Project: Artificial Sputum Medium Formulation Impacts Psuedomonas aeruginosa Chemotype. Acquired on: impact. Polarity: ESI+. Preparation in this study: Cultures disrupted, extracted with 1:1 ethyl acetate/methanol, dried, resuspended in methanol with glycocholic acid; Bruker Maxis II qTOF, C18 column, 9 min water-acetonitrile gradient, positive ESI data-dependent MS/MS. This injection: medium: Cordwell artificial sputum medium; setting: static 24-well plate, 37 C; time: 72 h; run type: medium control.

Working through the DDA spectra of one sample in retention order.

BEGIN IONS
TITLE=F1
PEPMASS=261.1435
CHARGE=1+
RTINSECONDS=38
70.0654 21 C4H8N+
84.0449 100 C4H6NO+
85.0485 6
86.0968 68 C5H12N+
98.9755 39
102.0550 31 C4H8NO2+
120.0800 7 C8H10N+
129.0654 17 C5H9N2O2+
132.1021 41 C6H14NO2+
197.1270 37 C10H17N2O2+ (CH2O2 + H2O lost)
END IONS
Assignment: C11H21N2O5+; most likely C11H20N2O5 as [M+H]+. No structure assigned. Class: Carboxylic acids and derivatives.
Structure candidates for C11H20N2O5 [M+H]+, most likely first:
  50% Glu-Leu, CC(C)CC(NC(=O)C(N)CCC(=O)O)C(=O)O
  4% glutamylisoleucine, CCC(C)C(NC(=O)C(N)CCC(=O)O)C(=O)O
  46% something else

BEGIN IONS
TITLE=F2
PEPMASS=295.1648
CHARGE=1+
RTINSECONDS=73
86.0963 47 C5H12N+
120.0804 100 C8H10N+
121.0825 23
132.9584 10
136.0744 18 C8H10NO+
142.9568 14
165.0524 13
166.0867 27 C9H12NO2+
186.0884 11
191.9714 11
END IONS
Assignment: C15H23N2O4+; most likely C15H22N2O4 as [M+H]+. No structure assigned. Class: Carboxylic acids and derivatives.

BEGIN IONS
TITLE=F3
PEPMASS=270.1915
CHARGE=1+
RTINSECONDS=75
86.0963 12 C5H12N+
98.0601 18 C5H8NO+
138.1292 7
141.1018 10 C7H13N2O+
166.1230 10 C10H16NO+
183.1491 55 C10H19N2O+ (C2H5N3O lost)
184.1528 7
211.1439 100 C11H19N2O2+ (CH5N3 lost)
212.1475 12
270.1925 20 C12H24N5O2+ precursor
END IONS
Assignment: C12H24N5O2+; most likely C12H23N5O2 as [M+H]+. No structure assigned. Class: Carboxylic acids and derivatives.
Structure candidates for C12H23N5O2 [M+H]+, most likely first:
  44% cyclo(L-Leu-Arg), CC(C)CC1NC(=O)C(CCCNC(=N)N)NC1=O
  7% CCC(C)C1NC(=O)C(CCCNC(=N)N)NC1=O (in silico)
  49% something else

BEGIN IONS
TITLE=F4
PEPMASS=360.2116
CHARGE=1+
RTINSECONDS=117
70.0652 16 C4H8N+
84.0815 18 C5H10N+
86.0965 38 C5H12N+
102.0546 17 C4H8NO2+
129.0655 22 C5H9N2O2+
170.1166 17 C9H16NO2+
197.1275 65 C10H17N2O2+
199.1081 13 C9H15N2O3+
215.1385 100 C10H19N2O3+
216.1413 12
END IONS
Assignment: C16H30N3O6+; most likely C16H29N3O6 as [M+H]+. No structure assigned.

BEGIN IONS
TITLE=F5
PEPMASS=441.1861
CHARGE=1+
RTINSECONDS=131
70.0659 9 C4H8N+
84.0813 8 C5H10N+
112.0754 100 C6H10NO+
196.0957 12 C10H14NO3+
214.1063 20 C10H16NO4+
224.0922 8 C11H14NO4+
232.1167 35 C10H18NO5+
279.1328 27 C14H19N2O4+
321.1439 49 C16H21N2O5+
405.1649 33 C20H25N2O7+ (2 H2O lost)
END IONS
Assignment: C20H29N2O9+; most likely C20H28N2O9 as [M+H]+. No structure assigned. Class: Carboxylic acids and derivatives.
Structure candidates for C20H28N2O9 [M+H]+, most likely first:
  8% O=C(O)C(Cc1ccc(O)cc1)NC(=O)C1CCCN1CC1(O)OC(CO)C(O)C1O (in silico)
  4% O=C(O)C(Cc1ccc(O)cc1)NC(=O)C1CCCN1CC(=O)C(O)C(O)C(O)CO (in silico)
  88% something else

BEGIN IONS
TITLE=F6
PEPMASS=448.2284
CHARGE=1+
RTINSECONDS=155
112.0756 100 C6H10NO+
183.1486 35 C10H19N2O+
224.0915 17 C11H14NO4+
225.1600 19 C12H21N2O2+
232.1175 71 C10H18NO5+
286.1756 20 C13H24N3O4+
309.1829 11
328.1865 28 C15H26N3O5+
364.1872 17 C18H26N3O5+ (CH8O4 lost)
412.2083 39 C19H30N3O7+ (2 H2O lost)
END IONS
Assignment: C19H34N3O9+; most likely C19H33N3O9 as [M+H]+. No structure assigned.

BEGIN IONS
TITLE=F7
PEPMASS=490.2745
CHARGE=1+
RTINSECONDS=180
112.0755 100 C6H10NO+
120.0803 26 C8H10N+
162.0906 62 C10H12NO+
169.1342 45 C9H17N2O+
197.1260 37
211.1428 52 C11H19N2O2+
232.1177 65 C10H18NO5+
245.1273 58 C14H17N2O2+
370.2341 38 C18H32N3O5+
454.2551 35 C22H36N3O7+ (2 H2O lost)
END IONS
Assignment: C22H40N3O9+; most likely C22H39N3O9 as [M+H]+. No structure assigned. Class: Carboxylic acids and derivatives.
Structure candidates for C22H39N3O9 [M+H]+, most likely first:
  6% CC(C)CC(NC(=O)C1CCCN1CC(=O)C(O)C(O)C(O)CO)C(=O)NC(C(=O)O)C(C)C (in silico)
  3% CCC(C)C(NC(=O)C1CCCN1CC(=O)C(O)C(O)C(O)CO)C(=O)NC(C(=O)O)C(C)C (in silico)
  3% CCC(C)C(NC(=O)C(NC(=O)C1CCCN1CC(=O)C(O)C(O)C(O)CO)C(C)C)C(=O)O (in silico)
  88% something else

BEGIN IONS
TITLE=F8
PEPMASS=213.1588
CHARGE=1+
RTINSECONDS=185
72.0815 59 C4H10N+
84.0811 30 C5H10N+
86.0964 35 C5H12N+
100.0774 25
114.0913 37 C6H12NO+ (C5H9NO lost)
132.9585 23
140.1434 100 C9H18N+ (C2H3NO2 lost)
142.9539 21
168.1399 22
213.1593 26 C11H21N2O2+ precursor
END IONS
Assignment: Composition C11H21N2O2+; not identified further. Class: Carboxylic acids and derivatives.

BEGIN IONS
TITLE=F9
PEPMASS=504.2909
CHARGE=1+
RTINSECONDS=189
112.0754 100 C6H10NO+
183.1488 41 C10H19N2O+
211.1437 20 C11H19N2O2+
225.1590 46 C12H21N2O2+
232.1181 47 C10H18NO5+
253.1532 22 C13H21N2O3+
309.1789 28 C16H25N2O4+
342.2376 36 C17H32N3O4+
384.2496 35 C19H34N3O5+
468.2696 44 C23H38N3O7+ (2 H2O lost)
END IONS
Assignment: C23H42N3O9+; most likely C23H41N3O9 as [M+H]+. No structure assigned.

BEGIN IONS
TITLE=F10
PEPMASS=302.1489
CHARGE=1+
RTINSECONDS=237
70.0655 9 C4H8N+
82.0656 6 C5H8N+
109.0760 100 C6H9N2+
110.0794 9
120.0821 4
132.0807 23 C9H10N+
160.9914 7
178.0865 6 C10H12NO2+
275.1377 20 C15H19N2O3+ (HCN lost)
284.0905 7
END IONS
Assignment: C16H20N3O3+; most likely C16H19N3O3 as [M+H]+. No structure assigned. Class: Carboxylic acids and derivatives.
Structure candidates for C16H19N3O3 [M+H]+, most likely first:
  22% N#CCN1CCCC1C(=O)NC(Cc1ccccc1)C(=O)O (in silico)
  78% something else

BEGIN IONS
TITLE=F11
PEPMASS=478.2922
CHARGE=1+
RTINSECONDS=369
81.0724 11
83.0854 12 C6H11+
95.0856 18 C7H11+
96.0884 9
107.0848 10 C8H11+
133.1006 10 C10H13+
184.0740 38
337.2728 100 C21H37O3+
338.2782 49
476.3264 30
END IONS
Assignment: Composition C23H45NO7P+; not identified further. Class: Glycerophospholipids.

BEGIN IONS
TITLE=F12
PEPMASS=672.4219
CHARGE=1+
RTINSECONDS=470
146.9809 17 C2H5NaO4P+
184.0727 100
185.0787 8
467.3773 11
489.3563 88
490.3564 32
613.3471 75 C30H55NaO9P+ (C3H9N lost)
614.3508 25
615.3687 15
672.4199 51 C33H64NNaO9P+ precursor
END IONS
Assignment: Composition C33H64NNaO9P+; not identified further. Class: Glycerophospholipids.

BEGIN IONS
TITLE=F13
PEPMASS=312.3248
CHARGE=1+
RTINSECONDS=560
74.0602 10 C3H8NO+
88.0764 11 C4H10NO+
97.0675 8
102.0994 7
158.1518 7
186.0537 7
256.2625 59 C16H34NO+ (C4H8 lost)
257.2653 20
268.0921 16
312.3259 100 C20H42NO+ precursor
END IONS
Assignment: C20H42NO+; most likely C20H41NO as [M+H]+. No structure assigned.
Structure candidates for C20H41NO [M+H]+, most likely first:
  30% N-butylhexadecanamide, CCCCCCCCCCCCCCCC(=O)NCCCC
  70% something else

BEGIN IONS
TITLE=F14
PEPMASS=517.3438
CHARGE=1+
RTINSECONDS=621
137.0611 7
251.0452 31 C12H12O4P+
307.1090 59 C16H20O4P+
363.1721 100 C20H28O4P+
364.1718 16
419.2339 34 C24H36O4P+ (C7H14 lost)
420.2409 12
475.2974 10 C28H44O4P+ (C3H6 lost)
515.3902 8
515.4470 7
END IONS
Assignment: C31H50O4P+; most likely C31H49O4P as [M+H]+. No structure assigned. Class: Organic phosphoric acids and derivatives.
Structure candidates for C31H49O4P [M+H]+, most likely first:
  14% CC(C)OP(=O)(Oc1ccc(C(C)(C)C)cc1C(C)(C)C)Oc1ccc(C(C)(C)C)cc1C(C)(C)C (in silico)
  6% CCCOP(=O)(Oc1ccc(C(C)(C)C)cc1C(C)(C)C)Oc1ccc(C(C)(C)C)cc1C(C)(C)C (in silico)
  80% something else

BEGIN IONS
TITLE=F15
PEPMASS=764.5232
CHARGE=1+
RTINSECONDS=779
121.1023 7
184.0725 100 C5H15NO4P+
185.0761 18
467.3681 8
623.5035 62 C41H67O4+
624.5083 23
625.5098 10
762.5101 7
762.6055 10
762.6426 6
END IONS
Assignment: Composition C43H75NO8P+; not identified further. Class: Glycerophospholipids.
